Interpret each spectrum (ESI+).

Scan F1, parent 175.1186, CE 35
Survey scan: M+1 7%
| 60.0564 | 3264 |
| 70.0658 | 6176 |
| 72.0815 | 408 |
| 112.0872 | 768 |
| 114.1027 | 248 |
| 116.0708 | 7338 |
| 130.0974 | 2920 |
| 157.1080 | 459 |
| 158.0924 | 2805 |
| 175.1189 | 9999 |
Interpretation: Putatively Arginine (C6H14N4O2, [M+H]+): N=C(N)NCCCC(N)C(=O)O. Compound class: Carboxylic acids and derivatives. Retention 12.8 min.
Peak formulas, by exact mass: 70.0658 = C4H8N+; 72.0815 = C4H10N+; 112.0872 = C5H10N3+ (CH5NO2 lost); 114.1027 = C5H12N3+ (CH3NO2 lost); 116.0708 = C5H10NO2+ from *CCCC(N)C(=O)O; 130.0974 = C5H12N3O+ (CH3NO lost); 157.1080 = C6H13N4O+ (H2O lost); 158.0924 = C6H12N3O2+ (NH3 lost); 175.1189 = C6H15N4O2+ (precursor)

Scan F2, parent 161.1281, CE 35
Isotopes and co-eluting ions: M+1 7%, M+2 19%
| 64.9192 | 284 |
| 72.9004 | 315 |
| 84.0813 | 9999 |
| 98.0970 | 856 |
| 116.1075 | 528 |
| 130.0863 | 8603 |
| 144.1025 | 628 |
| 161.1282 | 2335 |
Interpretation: Putatively N-Methyllysine (C7H16N2O2, [M+H]+): CNCCCCC(N)C(=O)O. (Organic acids and derivatives / Carboxylic acids and derivatives). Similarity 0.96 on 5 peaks. Retention 11.9 min.
Peak formulas, by exact mass: 84.0813 = C5H10N+ (C2H7NO2 lost); 98.0970 = C6H12N+ (CH5NO2 lost); 116.1075 = C6H14NO+ (CH3NO lost); 130.0863 = C6H12NO2+ (CH5N lost); 144.1025 = C7H14NO2+ (NH3 lost); 161.1282 = C7H17N2O2+ (precursor)

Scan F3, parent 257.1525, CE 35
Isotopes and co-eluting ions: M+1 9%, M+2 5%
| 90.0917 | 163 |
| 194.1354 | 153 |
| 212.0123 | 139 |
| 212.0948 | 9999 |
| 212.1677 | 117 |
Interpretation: Unknown. Retention 12.7 min.

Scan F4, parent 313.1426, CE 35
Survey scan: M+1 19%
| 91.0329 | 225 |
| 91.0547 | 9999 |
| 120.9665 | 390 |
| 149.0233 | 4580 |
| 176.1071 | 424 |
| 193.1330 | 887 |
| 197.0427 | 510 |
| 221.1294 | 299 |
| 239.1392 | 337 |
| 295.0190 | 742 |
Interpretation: Not annotated. Retention 9.4 min.

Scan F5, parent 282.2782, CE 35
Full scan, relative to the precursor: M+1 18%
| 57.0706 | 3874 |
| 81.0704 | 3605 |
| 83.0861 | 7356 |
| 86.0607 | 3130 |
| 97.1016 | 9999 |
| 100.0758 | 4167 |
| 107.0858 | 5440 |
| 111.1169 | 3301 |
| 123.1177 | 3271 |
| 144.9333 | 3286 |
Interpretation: The ion is C18H36NO+. Retention 23.9 min.
Peak formulas, by exact mass: 57.0706 = C4H9+; 81.0704 = C6H9+; 83.0861 = C6H11+; 86.0607 = C4H8NO+; 97.1016 = C7H13+; 100.0758 = C5H10NO+; 107.0858 = C8H11+; 111.1169 = C8H15+; 123.1177 = C9H15+

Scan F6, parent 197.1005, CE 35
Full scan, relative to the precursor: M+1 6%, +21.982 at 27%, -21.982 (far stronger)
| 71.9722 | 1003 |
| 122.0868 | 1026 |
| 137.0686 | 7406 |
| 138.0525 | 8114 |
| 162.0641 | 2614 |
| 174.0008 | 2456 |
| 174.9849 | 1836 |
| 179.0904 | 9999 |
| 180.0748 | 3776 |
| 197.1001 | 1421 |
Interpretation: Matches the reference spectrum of Arginine. Formula C6H14N4O2, ion [M+Na]+, structure N=C(N)NCCCC(N)C(=O)O. Class: Organic acids and derivatives / Carboxylic acids and derivatives. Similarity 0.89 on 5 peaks. Retention 12.9 min.
Peak formulas, by exact mass: 137.0686 = C5H10N2NaO+ (CH4N2O lost); 138.0525 = C5H9NNaO2+ (CH5N3 lost); 179.0904 = C6H12N4NaO+ (H2O lost); 180.0748 = C6H11N3NaO2+ (NH3 lost); 197.1001 = C6H14N4NaO2+ (precursor)

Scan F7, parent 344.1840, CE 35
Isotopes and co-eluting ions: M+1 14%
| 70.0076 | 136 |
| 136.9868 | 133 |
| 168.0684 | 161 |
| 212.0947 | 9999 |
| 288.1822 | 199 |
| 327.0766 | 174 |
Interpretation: Unknown. Retention 11.2 min.

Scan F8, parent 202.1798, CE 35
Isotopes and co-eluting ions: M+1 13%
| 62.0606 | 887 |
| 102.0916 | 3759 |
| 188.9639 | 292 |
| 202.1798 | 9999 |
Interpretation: The ion is C11H24NO2+. Retention 14.0 min.
Structure candidates for C11H23NO2 [M+H]+, most likely first: 4-Hydroxy-1-(2-hydroxyethyl)-2,2,6,6-tetramethylpiperidine, CC1(C)CC(O)CC(C)(C)N1CCO 35%; something else 65%
Peak formulas, by exact mass: 62.0606 = C2H8NO+; 102.0916 = C5H12NO+; 202.1798 = C11H24NO2+ (precursor)

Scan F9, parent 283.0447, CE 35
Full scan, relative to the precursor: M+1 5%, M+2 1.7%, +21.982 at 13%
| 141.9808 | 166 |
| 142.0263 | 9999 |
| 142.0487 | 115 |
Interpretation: The ion is C4H17N2O8P2+. Retention 8.8 min.
Peak formulas, by exact mass: 142.0263 = C2H9NO4P+

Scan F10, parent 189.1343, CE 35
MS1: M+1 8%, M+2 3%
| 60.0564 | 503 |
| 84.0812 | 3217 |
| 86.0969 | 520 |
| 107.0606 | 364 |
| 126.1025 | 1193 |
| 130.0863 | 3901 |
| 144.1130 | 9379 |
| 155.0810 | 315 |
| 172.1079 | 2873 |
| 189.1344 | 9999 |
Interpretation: C7H16N4O2, seen as [M+H]+. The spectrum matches Homoarginine, N=C(N)NCCCCC(N)C(=O)O (MSI level 2). Compound class: Organic acids and derivatives > Carboxylic acids and derivatives. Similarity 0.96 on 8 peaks. Retention 13.3 min.
Peak formulas, by exact mass: 84.0812 = C5H10N+; 86.0969 = C5H12N+; 126.1025 = C6H12N3+ (CH5NO2 lost); 130.0863 = C6H12NO2+ from *CCCCC(N)C(=O)O; 144.1130 = C6H14N3O+ (CH3NO lost); 172.1079 = C7H14N3O2+ (NH3 lost); 189.1344 = C7H17N4O2+ (precursor)

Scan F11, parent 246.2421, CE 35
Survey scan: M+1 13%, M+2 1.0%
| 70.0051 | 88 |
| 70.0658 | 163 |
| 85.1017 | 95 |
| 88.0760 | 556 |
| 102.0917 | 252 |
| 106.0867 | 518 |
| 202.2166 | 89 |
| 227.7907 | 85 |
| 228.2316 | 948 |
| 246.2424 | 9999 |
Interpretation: The ion is C14H32NO2+. Retention 23.1 min.
Peak formulas, by exact mass: 85.1017 = C6H13+; 202.2166 = C12H28NO+ (C2H4O lost); 228.2316 = C14H30NO+ (H2O lost); 246.2424 = C14H32NO2+ (precursor)

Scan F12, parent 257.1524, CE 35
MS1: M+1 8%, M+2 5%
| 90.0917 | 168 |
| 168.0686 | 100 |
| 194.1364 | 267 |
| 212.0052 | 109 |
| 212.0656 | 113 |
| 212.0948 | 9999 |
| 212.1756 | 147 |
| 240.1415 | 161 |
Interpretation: Unknown. Retention 13.1 min.

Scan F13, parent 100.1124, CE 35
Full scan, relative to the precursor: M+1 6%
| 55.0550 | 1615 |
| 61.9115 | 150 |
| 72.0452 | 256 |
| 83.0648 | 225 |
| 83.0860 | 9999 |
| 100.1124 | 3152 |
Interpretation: The ion is C6H14N+. Retention 11.0 min.
Peak formulas, by exact mass: 55.0550 = C4H7+ (C2H7N lost); 83.0860 = C6H11+ (NH3 lost); 100.1124 = C6H14N+ (precursor)

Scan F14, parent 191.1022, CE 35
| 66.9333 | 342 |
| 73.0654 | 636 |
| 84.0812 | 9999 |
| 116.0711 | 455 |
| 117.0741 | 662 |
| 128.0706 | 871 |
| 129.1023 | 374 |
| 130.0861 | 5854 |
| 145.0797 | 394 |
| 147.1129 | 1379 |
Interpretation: The ion is C7H15N2O4+. Likely class: Carboxylic acids and derivatives. Retention 12.5 min.
Structure candidates for C7H14N2O4 [M+H]+, most likely first: 6-amino-2-(carboxyamino)hexanoic acid, NCCCCC(NC(=O)O)C(=O)O 24%; Lysine Nz-Carboxylic Acid, NC(CCCCNC(=O)O)C(=O)O 13%; something else 63%
Peak formulas, by exact mass: 73.0654 = C4H9O+; 84.0812 = C5H10N+; 116.0711 = C5H10NO2+ (C2H5NO2 lost); 128.0706 = C6H10NO2+ (CH5NO2 lost); 130.0861 = C6H12NO2+ (CH3NO2 lost); 147.1129 = C6H15N2O2+ (CO2 lost)

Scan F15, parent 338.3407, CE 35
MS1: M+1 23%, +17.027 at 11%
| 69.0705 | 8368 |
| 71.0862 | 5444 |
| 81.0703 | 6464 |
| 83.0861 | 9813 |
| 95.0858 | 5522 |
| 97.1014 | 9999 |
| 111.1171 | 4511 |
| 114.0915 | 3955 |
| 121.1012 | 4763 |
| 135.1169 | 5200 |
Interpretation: Lipid FA 22:1 amide (C22H43NO, [M+H]+), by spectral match. Belongs to fatty acid amide. Retention 23.0 min.
Peak formulas, by exact mass: 69.0705 = C5H9+; 71.0862 = C5H11+; 81.0703 = C6H9+; 83.0861 = C6H11+; 95.0858 = C7H11+; 97.1014 = C7H13+; 111.1171 = C8H15+; 114.0915 = C6H12NO+; 121.1012 = C9H13+; 135.1169 = C10H15+

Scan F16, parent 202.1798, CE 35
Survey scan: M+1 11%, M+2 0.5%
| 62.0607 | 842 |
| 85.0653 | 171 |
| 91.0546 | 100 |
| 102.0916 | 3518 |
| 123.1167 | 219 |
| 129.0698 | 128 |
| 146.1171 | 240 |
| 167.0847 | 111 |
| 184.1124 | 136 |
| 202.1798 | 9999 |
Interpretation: Level 2: 4-Hydroxy-1-(2-hydroxyethyl)-2,2,6,6-tetramethylpiperidine | C11H23NO2 | [M+H]+ | CC1(C)CC(O)CC(C)(C)N1CCO. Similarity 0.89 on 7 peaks. Retention 23.1 min.
Peak formulas, by exact mass: 62.0607 = C2H8NO+; 85.0653 = C5H9O+; 102.0916 = C5H12NO+; 123.1167 = C9H15+ (C2H9NO2 lost); 146.1171 = C7H16NO2+ (C4H8 lost); 202.1798 = C11H24NO2+ (precursor)

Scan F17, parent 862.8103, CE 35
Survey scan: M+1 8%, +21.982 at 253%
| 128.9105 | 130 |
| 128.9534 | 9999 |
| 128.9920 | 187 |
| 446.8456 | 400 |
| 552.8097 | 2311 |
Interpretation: No confident match or formula. Retention 18.3 min.

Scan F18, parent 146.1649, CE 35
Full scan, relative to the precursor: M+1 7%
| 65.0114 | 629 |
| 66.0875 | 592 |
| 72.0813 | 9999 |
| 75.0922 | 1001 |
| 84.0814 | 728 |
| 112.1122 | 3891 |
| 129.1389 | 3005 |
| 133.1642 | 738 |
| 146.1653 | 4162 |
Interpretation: Putatively spermidine (C7H19N3, [M+H]+): NCCCCNCCCN. (Organic nitrogen compounds / Organonitrogen compounds). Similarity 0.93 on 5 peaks. Retention 15.1 min.
Peak formulas, by exact mass: 72.0813 = C4H10N+ from *CCCCN; 75.0922 = C3H11N2+ (C4H9N lost); 129.1389 = C7H17N2+ (NH3 lost); 146.1653 = C7H20N3+ (precursor)

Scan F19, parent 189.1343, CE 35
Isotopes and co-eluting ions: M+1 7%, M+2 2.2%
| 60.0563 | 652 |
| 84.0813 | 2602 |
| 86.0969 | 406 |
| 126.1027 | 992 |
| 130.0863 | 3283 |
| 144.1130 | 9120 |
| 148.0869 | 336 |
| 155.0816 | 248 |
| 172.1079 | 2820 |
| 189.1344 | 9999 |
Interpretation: C7H16N4O2, seen as [M+H]+. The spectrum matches Homoarginine, N=C(N)NCCCCC(N)C(=O)O (MSI level 2). Compound class: Organic acids and derivatives > Carboxylic acids and derivatives. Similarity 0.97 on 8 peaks. Retention 13.7 min.
Peak formulas, by exact mass: 84.0813 = C5H10N+; 86.0969 = C5H12N+; 126.1027 = C6H12N3+ (CH5NO2 lost); 130.0863 = C6H12NO2+ from *CCCCC(N)C(=O)O; 144.1130 = C6H14N3O+ (CH3NO lost); 172.1079 = C7H14N3O2+ (NH3 lost); 189.1344 = C7H17N4O2+ (precursor)

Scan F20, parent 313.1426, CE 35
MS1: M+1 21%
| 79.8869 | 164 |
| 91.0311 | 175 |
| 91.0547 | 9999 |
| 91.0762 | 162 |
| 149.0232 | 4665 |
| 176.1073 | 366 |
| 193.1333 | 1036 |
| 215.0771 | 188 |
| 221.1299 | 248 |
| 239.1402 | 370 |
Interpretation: Unassigned. Retention 11.0 min.

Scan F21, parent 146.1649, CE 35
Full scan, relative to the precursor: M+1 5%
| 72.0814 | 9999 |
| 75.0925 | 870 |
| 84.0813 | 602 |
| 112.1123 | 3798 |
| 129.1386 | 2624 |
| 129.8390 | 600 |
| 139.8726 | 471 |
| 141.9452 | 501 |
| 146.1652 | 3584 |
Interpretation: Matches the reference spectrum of spermidine. Formula C7H19N3, ion [M+H]+, structure NCCCCNCCCN. Belongs to Organonitrogen compounds. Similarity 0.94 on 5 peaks. Retention 17.5 min.
Peak formulas, by exact mass: 72.0814 = C4H10N+ from *CCCCN; 75.0925 = C3H11N2+ (C4H9N lost); 129.1386 = C7H17N2+ (NH3 lost); 146.1652 = C7H20N3+ (precursor)

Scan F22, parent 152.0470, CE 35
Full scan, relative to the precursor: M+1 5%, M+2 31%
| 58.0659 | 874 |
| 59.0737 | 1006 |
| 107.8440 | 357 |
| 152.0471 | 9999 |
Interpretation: The ion is C6H11KNO+. Another ion of the same compound would help confirm this. Retention 19.4 min.
Peak formulas, by exact mass: 58.0659 = C3H8N+ (C3H3KO lost); 152.0471 = C6H11KNO+ (precursor)

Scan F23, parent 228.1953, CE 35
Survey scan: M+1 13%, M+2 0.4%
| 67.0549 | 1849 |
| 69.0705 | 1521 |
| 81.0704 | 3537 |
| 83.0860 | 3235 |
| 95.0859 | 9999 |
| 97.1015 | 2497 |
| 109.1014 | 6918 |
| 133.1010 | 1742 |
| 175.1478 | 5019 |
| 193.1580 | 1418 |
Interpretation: The ion is C13H26NO2+. Likely class: Fatty Acyls. Retention 22.8 min.
Peak formulas, by exact mass: 67.0549 = C5H7+; 69.0705 = C5H9+; 81.0704 = C6H9+; 83.0860 = C6H11+; 95.0859 = C7H11+; 97.1015 = C7H13+; 109.1014 = C8H13+; 133.1010 = C10H13+ (C3H13NO2 lost); 175.1478 = C13H19+ (2 H2O + NH3 lost); 193.1580 = C13H21O+ (H2O + NH3 lost)

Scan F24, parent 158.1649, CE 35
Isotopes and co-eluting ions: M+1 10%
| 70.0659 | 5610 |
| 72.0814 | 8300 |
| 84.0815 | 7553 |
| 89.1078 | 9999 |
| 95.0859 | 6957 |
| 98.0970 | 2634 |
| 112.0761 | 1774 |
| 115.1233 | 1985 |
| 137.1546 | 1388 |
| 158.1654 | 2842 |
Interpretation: Likely formula C8H19N3 ([M+H]+, ion C8H20N3+). Likely class: Organonitrogen compounds. Retention 17.4 min.
Structure candidates for C8H19N3 [M+H]+, most likely first: NCC=CCNCCCCN (in silico) 20%; something else 80%
Peak formulas, by exact mass: 70.0659 = C4H8N+ (C4H12N2 lost); 72.0814 = C4H10N+ (C4H10N2 lost); 84.0815 = C5H10N+ (C3H10N2 lost); 89.1078 = C4H13N2+ (C4H7N lost); 98.0970 = C6H12N+ (C2H8N2 lost); 115.1233 = C6H15N2+ (C2H5N lost); 158.1654 = C8H20N3+ (precursor)

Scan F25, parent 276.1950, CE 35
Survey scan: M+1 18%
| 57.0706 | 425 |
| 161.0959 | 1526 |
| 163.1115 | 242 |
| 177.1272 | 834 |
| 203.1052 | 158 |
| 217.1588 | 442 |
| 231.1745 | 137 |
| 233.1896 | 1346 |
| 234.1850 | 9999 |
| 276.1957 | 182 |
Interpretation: The ion is C17H26NO2+. Retention 22.8 min.
Structure candidates for C17H25NO2 [M+H]+, most likely first: CC(C)(C)c1cc(C2CC(=O)N2)cc(C(C)(C)C)c1O (in silico) 10%; 3-(3,5-ditert-butyl-2-hydroxyphenyl)prop-2-enamide, CC(C)(C)c1cc(C=CC(N)=O)c(O)c(C(C)(C)C)c1 3%; something else 87%
Peak formulas, by exact mass: 57.0706 = C4H9+; 161.0959 = C11H13O+; 177.1272 = C12H17O+ (C5H9NO lost); 217.1588 = C15H21O+ (C2H5NO lost); 233.1896 = C16H25O+ (HNCO lost); 234.1850 = C15H24NO+ (C2H2O lost); 276.1957 = C17H26NO2+ (precursor)

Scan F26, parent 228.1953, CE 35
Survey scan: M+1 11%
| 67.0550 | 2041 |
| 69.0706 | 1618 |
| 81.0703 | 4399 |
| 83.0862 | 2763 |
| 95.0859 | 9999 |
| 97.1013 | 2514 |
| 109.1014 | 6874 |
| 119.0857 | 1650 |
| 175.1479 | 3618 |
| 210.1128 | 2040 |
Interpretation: The ion is C13H26NO2+. Likely class: Fatty Acyls. Retention 23.2 min.
Peak formulas, by exact mass: 67.0550 = C5H7+; 69.0706 = C5H9+; 81.0703 = C6H9+; 83.0862 = C6H11+; 95.0859 = C7H11+; 97.1013 = C7H13+; 109.1014 = C8H13+; 119.0857 = C9H11+; 175.1479 = C13H19+ (2 H2O + NH3 lost)

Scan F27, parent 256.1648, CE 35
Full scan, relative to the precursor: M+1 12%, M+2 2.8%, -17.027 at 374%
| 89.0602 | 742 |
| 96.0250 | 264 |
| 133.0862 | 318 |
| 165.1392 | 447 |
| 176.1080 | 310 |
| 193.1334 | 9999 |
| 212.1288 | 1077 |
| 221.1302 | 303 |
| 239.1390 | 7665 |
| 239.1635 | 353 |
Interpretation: Likely formula C12H18N2O3 ([M+NH4]+, ion C12H22N3O3+). Retention 10.8 min.
Peak formulas, by exact mass: 165.1392 = C10H17N2+ (C2H5NO3 lost); 193.1334 = C11H17N2O+ (CH5NO2 lost); 212.1288 = C11H18NO3+ (CH4N2 lost); 239.1390 = C12H19N2O3+ (NH3 lost)

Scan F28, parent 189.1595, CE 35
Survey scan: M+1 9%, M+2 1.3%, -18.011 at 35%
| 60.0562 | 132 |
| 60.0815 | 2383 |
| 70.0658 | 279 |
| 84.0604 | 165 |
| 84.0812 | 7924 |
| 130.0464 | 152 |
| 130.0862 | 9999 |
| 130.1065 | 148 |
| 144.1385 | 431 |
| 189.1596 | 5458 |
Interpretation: The ion is C9H21N2O2+. Likely class: Carboxylic acids and derivatives. Retention 10.9 min.
Peak formulas, by exact mass: 60.0815 = C3H10N+; 84.0812 = C5H10N+; 130.0862 = C6H12NO2+ (C3H9N lost); 144.1385 = C8H18NO+ (CH3NO lost); 189.1596 = C9H21N2O2+ (precursor)

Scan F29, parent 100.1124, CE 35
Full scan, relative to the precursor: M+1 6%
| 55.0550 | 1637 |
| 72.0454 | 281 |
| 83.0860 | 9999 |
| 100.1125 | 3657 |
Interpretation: The ion is C6H14N+. Retention 11.4 min.
Peak formulas, by exact mass: 55.0550 = C4H7+ (C2H7N lost); 83.0860 = C6H11+ (NH3 lost); 100.1125 = C6H14N+ (precursor)

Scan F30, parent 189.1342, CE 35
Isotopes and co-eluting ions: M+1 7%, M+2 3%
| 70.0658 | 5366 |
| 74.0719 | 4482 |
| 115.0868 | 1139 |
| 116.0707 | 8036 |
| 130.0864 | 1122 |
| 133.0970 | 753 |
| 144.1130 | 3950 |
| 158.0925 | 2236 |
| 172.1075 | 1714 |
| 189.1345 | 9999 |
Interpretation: Putatively Targinine (C7H16N4O2, [M+H]+): CNC(=N)NCCCC(N)C(=O)O. (Carboxylic acids and derivatives). Retention 11.5 min.
Peak formulas, by exact mass: 70.0658 = C4H8N+; 115.0868 = C5H11N2O+ (C2H6N2O lost); 116.0707 = C5H10NO2+ from *CCCC(N)C(=O)O; 133.0970 = C5H13N2O2+ from *NCCCC(N)C(=O)O; 144.1130 = C6H14N3O+ (CH3NO lost); 158.0925 = C6H12N3O2+ (CH5N lost); 172.1075 = C7H14N3O2+ (NH3 lost); 189.1345 = C7H17N4O2+ (precursor)

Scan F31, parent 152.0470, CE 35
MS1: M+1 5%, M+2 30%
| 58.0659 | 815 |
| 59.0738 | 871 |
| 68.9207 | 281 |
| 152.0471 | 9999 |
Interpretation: The ion is C6H11KNO+. Another ion of the same compound would help confirm this. Retention 13.9 min.
Peak formulas, by exact mass: 58.0659 = C3H8N+ (C3H3KO lost); 152.0471 = C6H11KNO+ (precursor)

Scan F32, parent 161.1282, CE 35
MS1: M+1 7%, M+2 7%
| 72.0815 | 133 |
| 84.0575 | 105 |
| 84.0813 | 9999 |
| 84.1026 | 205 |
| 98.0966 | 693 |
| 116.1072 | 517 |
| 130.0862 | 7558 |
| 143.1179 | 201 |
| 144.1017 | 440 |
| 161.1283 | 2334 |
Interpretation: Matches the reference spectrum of N-Methyllysine. Formula C7H16N2O2, ion [M+H]+, structure CNCCCCC(N)C(=O)O. Isomers are not excluded. (Organic acids and derivatives > Carboxylic acids and derivatives). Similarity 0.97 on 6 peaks. Retention 11.5 min.
Peak formulas, by exact mass: 84.0813 = C5H10N+ (C2H7NO2 lost); 98.0966 = C6H12N+ (CH5NO2 lost); 116.1072 = C6H14NO+ (CH3NO lost); 130.0862 = C6H12NO2+ (CH5N lost); 143.1179 = C7H15N2O+ (H2O lost); 144.1017 = C7H14NO2+ (NH3 lost); 161.1283 = C7H17N2O2+ (precursor)

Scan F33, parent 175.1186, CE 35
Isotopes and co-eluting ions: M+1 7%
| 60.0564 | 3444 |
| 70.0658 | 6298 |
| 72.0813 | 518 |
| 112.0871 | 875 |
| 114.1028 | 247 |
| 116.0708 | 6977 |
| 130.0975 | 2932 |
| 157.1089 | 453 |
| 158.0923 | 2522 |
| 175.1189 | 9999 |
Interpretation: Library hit: Arginine; C6H14N4O2; [M+H]+; N=C(N)NCCCC(N)C(=O)O. (Carboxylic acids and derivatives). Retention 13.2 min.
Peak formulas, by exact mass: 70.0658 = C4H8N+; 72.0813 = C4H10N+; 112.0871 = C5H10N3+ (CH5NO2 lost); 114.1028 = C5H12N3+ (CH3NO2 lost); 116.0708 = C5H10NO2+ from *CCCC(N)C(=O)O; 130.0975 = C5H12N3O+ (CH3NO lost); 157.1089 = C6H13N4O+ (H2O lost); 158.0923 = C6H12N3O2+ (NH3 lost); 175.1189 = C6H15N4O2+ (precursor)

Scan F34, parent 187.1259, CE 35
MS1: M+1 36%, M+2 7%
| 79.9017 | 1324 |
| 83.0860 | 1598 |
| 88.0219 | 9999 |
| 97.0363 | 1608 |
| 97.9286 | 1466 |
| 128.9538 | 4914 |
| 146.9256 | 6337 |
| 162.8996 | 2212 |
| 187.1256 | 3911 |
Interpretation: Unknown. Retention 19.4 min.

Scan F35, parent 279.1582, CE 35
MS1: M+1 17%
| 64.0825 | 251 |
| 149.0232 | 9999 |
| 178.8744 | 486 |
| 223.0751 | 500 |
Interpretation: The ion is C16H23O4+. Likely class: Benzene and substituted derivatives. Retention 19.4 min.
Structure candidates for C16H22O4 [M+H]+, most likely first: Dibutyl phthalate, CCCCOC(=O)c1ccccc1C(=O)OCCCC 27%; Diisobutyl phthalate, CC(C)COC(=O)c1ccccc1C(=O)OCC(C)C 7%; Octyl hydrogen phthalate, CCCCCCCCOC(=O)c1ccccc1C(=O)O 5%; something else 61%
Peak formulas, by exact mass: 149.0232 = C8H5O3+

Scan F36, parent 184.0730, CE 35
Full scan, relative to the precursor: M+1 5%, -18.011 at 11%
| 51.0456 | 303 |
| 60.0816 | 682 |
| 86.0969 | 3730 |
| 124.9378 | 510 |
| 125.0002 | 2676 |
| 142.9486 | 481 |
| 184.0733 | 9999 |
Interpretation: Best structure, with high confidence: Phosphocholine, C[N+](C)(C)CCOP(=O)([O-])O (C5H15NO4P, [M]+). Retention 11.7 min.
Structure candidates for C5H14NO4P [M]+, most likely first: Phosphocholine, C[N+](C)(C)CCOP(=O)([O-])O 94%; something else 6%
Peak formulas, by exact mass: 60.0816 = C3H10N+ protonated trimethylamine; 86.0969 = C5H12N+ (H3PO4 lost); 125.0002 = C2H6O4P+ (C3H9N lost); 184.0733 = C5H15NO4P+ (precursor)

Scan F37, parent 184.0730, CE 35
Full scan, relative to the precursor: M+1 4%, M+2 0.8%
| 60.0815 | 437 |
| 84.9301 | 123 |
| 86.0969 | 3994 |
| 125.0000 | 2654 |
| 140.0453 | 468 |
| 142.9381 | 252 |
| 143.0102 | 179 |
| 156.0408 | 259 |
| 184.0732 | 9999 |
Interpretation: Best structure, with high confidence: Phosphocholine, C[N+](C)(C)CCOP(=O)([O-])O (C5H15NO4P, [M]+). Retention 10.7 min.
Structure candidates for C5H14NO4P [M]+, most likely first: Phosphocholine, C[N+](C)(C)CCOP(=O)([O-])O 94%; something else 6%
Peak formulas, by exact mass: 60.0815 = C3H10N+ protonated trimethylamine; 86.0969 = C5H12N+ (H3PO4 lost); 125.0000 = C2H6O4P+ (C3H9N lost); 184.0732 = C5H15NO4P+ (precursor)

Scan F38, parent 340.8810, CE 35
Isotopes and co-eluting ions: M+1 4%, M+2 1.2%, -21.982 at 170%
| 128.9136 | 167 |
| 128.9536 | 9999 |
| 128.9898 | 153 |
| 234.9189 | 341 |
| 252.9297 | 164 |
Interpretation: Not annotated. Retention 17.7 min.

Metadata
Organism or sample type: Mus musculus
Mass spectrometer: Thermo Q Exactive Orbitrap
Study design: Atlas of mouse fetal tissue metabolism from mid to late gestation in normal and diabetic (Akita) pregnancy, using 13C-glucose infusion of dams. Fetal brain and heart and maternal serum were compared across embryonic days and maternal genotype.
Preparation in this study: Tissue homogenized in 80% methanol by bead mill, serum extracted with methanol, dried and reconstituted in 50% acetonitrile; ZIC-pHILIC UHPLC on Q Exactive Orbitrap, polarity switching.
Run details: health: diabetic pregnancy (hyperglycemic); genotype: Akita diabetic dam; material: fetal heart; time: embryonic day 10; treatment: 13C-glucose infusion of dam for 3 hours
Project: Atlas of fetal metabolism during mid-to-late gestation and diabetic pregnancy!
